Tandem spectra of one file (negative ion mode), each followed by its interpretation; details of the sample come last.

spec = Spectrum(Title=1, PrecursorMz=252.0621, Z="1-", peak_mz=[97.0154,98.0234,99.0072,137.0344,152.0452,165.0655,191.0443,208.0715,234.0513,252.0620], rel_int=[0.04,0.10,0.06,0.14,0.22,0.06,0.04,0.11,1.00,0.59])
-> Ion C10H10N3O5-, likely [M-H]- of C10H11N3O5; structure open. Class: Benzene and substituted derivatives. Estimated probability 0.99. Observed at 335 s.
Possible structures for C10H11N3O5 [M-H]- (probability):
- 4-[2-(4-nitrophenyl)hydrazinyl]-4-oxobutanoic acid, O=C(O)CCC(=O)NNc1ccc([N+](=O)[O-])cc1 (in silico), p=20%
- O=C(O)CCC(=O)NNc1cccc([N+](=O)[O-])c1 (in silico), p=3%
- none of these, p=77%
Fragment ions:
- m/z 137.0344 C6H5N2O2-
- m/z 152.0452 C6H6N3O2-
- m/z 165.0655 C8H9N2O2- (loss of C2HNO3)
- m/z 208.0715 C9H10N3O3- (loss of CO2)
- m/z 234.0513 C10H8N3O4- (loss of H2O)
- m/z 252.0620 C10H10N3O5- (precursor)

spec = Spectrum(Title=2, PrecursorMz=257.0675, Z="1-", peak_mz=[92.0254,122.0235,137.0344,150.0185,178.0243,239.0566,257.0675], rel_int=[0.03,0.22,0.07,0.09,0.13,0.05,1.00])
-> Ion C12H9N4O3-, likely [M-H]- of C12H10N4O3; structure open. Estimated probability 0.98. Observed at 375 s.
Possible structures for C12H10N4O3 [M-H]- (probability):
- N'-(4-nitrophenyl)pyridine-4-carbohydrazide, O=C(NNc1ccc([N+](=O)[O-])cc1)c1ccncc1, p=19%
- N'-(4-nitrophenyl)pyridine-3-carbohydrazide, O=C(NNc1ccc([N+](=O)[O-])cc1)c1cccnc1, p=13%
- N'-(4-nitrophenyl)pyridine-2-carbohydrazide, O=C(NNc1ccc([N+](=O)[O-])cc1)c1ccccn1, p=9%
- none of these, p=59%
Fragment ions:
- m/z 92.0254 C4H2N3-
- m/z 122.0235 C6H4NO2-
- m/z 137.0344 C6H5N2O2-
- m/z 150.0185 C7H4NO3-
- m/z 178.0243 C7H4N3O3- (loss of C5H5N)
- m/z 239.0566 C12H7N4O2- (loss of H2O)
- m/z 257.0675 C12H9N4O3- (precursor)

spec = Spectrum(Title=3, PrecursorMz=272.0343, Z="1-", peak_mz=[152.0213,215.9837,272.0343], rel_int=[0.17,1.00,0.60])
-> Level 4: C9H11N3O5S | [M-H]-. Observed at 447 s.
Fragment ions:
- m/z 152.0213 C6H4N2O3-•
- m/z 215.9837 C6H4N2O5S-•
- m/z 272.0343 C9H10N3O5S- (precursor)

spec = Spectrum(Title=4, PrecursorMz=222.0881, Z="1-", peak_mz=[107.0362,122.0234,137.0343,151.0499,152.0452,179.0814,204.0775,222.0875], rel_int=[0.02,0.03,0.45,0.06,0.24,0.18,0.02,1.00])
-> Ion C10H12N3O3-, likely [M-H]- of C10H13N3O3; structure open. Estimated probability 0.97. Observed at 490 s.
Possible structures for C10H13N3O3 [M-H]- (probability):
- N'-(4-nitrophenyl)butanehydrazide, CCCC(=O)NNc1ccc([N+](=O)[O-])cc1, p=11%
- 2-methyl-N'-(3-nitrophenyl)propanehydrazide, CC(C)C(=O)NNc1cccc([N+](=O)[O-])c1, p=5%
- CC(C)C(=O)NNc1ccc([N+](=O)[O-])cc1 (in silico), p=3%
- none of these, p=81%
Fragment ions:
- m/z 122.0234 C6H4NO2-
- m/z 137.0343 C6H5N2O2- (loss of C4H7NO)
- m/z 151.0499 C7H7N2O2- (loss of C3H5NO)
- m/z 152.0452 C6H6N3O2- (loss of C4H6O)
- m/z 179.0814 C9H11N2O2- (loss of HNCO)
- m/z 204.0775 C10H10N3O2- (loss of H2O)
- m/z 222.0875 C10H12N3O3- (precursor)

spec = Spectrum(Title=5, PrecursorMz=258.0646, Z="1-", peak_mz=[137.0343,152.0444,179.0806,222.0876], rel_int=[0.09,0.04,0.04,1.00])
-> Ion C10H13ClN3O3-, likely [M+Cl]- of C10H13N3O3; structure open. Another ion of the same compound would help confirm this. Estimated probability 0.91. Observed at 491 s.
Fragment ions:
- m/z 137.0343 C6H5N2O2-
- m/z 222.0876 C10H12N3O3- (loss of HCl)

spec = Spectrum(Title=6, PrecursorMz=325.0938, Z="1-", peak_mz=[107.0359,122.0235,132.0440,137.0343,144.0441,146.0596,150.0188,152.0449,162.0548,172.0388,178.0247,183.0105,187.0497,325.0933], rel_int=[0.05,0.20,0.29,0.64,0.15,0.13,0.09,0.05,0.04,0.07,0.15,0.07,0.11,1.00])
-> Ion formula C16H13N4O4-; adduct and structure open. Estimated probability 0.96. Observed at 499 s.
Fragment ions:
- m/z 107.0359 C4H3N4-
- m/z 122.0235 C6H4NO2-
- m/z 137.0343 C6H5N2O2-
- m/z 144.0441 C9H6NO-
- m/z 150.0188 C7H4NO3-
- m/z 162.0548 C9H8NO2-
- m/z 178.0247 C7H4N3O3-
- m/z 187.0497 C10H7N2O2-
- m/z 325.0933 C16H13N4O4- (precursor)

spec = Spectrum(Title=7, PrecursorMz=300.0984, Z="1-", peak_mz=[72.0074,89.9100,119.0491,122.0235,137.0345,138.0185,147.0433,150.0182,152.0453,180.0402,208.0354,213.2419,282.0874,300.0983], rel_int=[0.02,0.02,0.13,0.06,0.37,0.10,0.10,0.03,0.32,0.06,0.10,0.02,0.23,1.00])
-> Ion formula C15H14N3O4-; adduct and structure open. Class: Benzene and substituted derivatives. Estimated probability 0.92. Observed at 567 s.
Fragment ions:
- m/z 119.0491 C8H7O-
- m/z 122.0235 C6H4NO2-
- m/z 137.0345 C6H5N2O2-
- m/z 138.0185 C6H4NO3-
- m/z 147.0433 C7H5N3O-•
- m/z 150.0182 C7H4NO3-
- m/z 152.0453 C6H6N3O2-
- m/z 180.0402 C7H6N3O3-
- m/z 208.0354 C8H6N3O4- (loss of C7H8)
- m/z 282.0874 C15H12N3O3- (loss of H2O)
- m/z 300.0983 C15H14N3O4- (precursor)

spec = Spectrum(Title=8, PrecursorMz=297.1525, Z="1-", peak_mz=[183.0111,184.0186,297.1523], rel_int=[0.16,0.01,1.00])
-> Ion C16H25O3S-, likely [M-H]- of C16H26O3S; structure open. Class: Benzene and substituted derivatives. Estimated probability 0.99. Observed at 584 s.
Possible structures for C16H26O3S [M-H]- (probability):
- 4-decan-5-ylbenzenesulfonic acid, CCCCCC(CCCC)c1ccc(S(=O)(=O)O)cc1, p=10%
- none of these, p=90%
Fragment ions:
- m/z 183.0111 C8H7O3S-
- m/z 297.1523 C16H25O3S- (precursor)

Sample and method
Source: Homo sapiens
Mass spectrometer: Thermo Q Exactive HF hybrid Orbitrap
Sample: material: stool; time: infancy; clinical group: no peanut allergy; method: reversed phase C18, negative mode, targeted PRM, derivatized SCFA; treatment: control_infant; chromatography: Reversed phase; Acquity BEH C18 (150 x 2mm, 1.7um)
Data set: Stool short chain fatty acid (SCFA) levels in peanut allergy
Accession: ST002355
